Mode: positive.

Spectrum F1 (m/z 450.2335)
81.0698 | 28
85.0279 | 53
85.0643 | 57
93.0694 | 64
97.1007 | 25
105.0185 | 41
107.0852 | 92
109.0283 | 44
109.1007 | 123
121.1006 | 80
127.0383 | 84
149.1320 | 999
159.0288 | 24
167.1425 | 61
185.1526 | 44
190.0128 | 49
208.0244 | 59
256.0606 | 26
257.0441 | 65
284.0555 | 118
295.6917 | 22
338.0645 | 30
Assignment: C20H36NO10+; most likely C20H32O10 as [M+NH4]+. No structure assigned. Observed at 622 s.
Assigned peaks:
- 185.1526 C11H21O2+
- 167.1425 C11H19O+
- 149.1320 C11H17+
- 127.0383 C6H7O3+
- 121.1006 C9H13+
- 109.1007 C8H13+
- 109.0283 C6H5O2+
- 107.0852 C8H11+
- 105.0185 C3H5O4+
- 93.0694 C7H9+
- 85.0643 C5H9O+
- 85.0279 C4H5O2+

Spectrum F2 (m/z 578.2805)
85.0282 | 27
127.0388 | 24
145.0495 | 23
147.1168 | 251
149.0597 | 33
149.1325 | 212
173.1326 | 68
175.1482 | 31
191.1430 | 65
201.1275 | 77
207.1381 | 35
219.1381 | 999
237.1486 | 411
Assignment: C26H44NO13+; most likely C26H40O13 as [M+NH4]+. No structure assigned. Observed at 628 s.
Assigned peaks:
- 237.1486 C14H21O3+
- 219.1381 C14H19O2+
- 201.1275 C14H17O+
- 191.1430 C13H19O+
- 173.1326 C13H17+
- 149.1325 C11H17+
- 147.1168 C11H15+

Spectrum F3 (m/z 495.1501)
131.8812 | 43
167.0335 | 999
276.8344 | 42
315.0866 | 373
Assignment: Composition C23H27O12+; not identified further. Observed at 631 s.
Assigned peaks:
- 167.0335 C8H7O4+

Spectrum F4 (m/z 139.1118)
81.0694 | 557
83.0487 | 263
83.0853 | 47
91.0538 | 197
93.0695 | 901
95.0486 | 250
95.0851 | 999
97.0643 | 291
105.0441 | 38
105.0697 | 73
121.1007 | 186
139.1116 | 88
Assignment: Composition C9H15O+; not identified further. Observed at 626 s.
Assigned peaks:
- 139.1116 C9H15O+ (precursor)
- 121.1007 C9H13+ (loss of H2O)
- 105.0697 C8H9+ (loss of CH6O)
- 97.0643 C6H9O+ (loss of C3H6)
- 95.0851 C7H11+ (loss of C2H4O)
- 95.0486 C6H7O+ (loss of C3H8)
- 93.0695 C7H9+ (loss of C2H6O)
- 91.0538 C7H7+ (loss of C2H8O)
- 83.0853 C6H11+ (loss of C3H4O)
- 83.0487 C5H7O+ (loss of C4H8)
- 81.0694 C6H9+ (loss of C3H6O)

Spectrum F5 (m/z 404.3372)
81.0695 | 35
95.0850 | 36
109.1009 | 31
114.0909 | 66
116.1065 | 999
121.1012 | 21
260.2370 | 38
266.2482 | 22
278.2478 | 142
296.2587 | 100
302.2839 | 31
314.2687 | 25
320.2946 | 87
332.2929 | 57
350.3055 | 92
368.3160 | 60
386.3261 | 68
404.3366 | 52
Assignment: C22H46NO5+; most likely C22H45NO5 as [M+H]+. No structure assigned. Observed at 624 s.
Assigned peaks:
- 404.3366 C22H46NO5+ (precursor)
- 386.3261 C22H44NO4+ (loss of H2O)
- 332.2929 C22H38NO+ (loss of H8O4)
- 320.2946 C21H38NO+ (loss of CH8O4)
- 116.1065 C6H14NO+
- 114.0909 C6H12NO+

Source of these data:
Organism: Sorghum bicolor
Mass spectrometer: Orbitrap Fusion
Sample metadata: strain: accession PI29; material: root; method: HSS T3 reversed-phase LC, positive ESI, Orbitrap Fusion
Data set: Sorghum Root Metabolomics
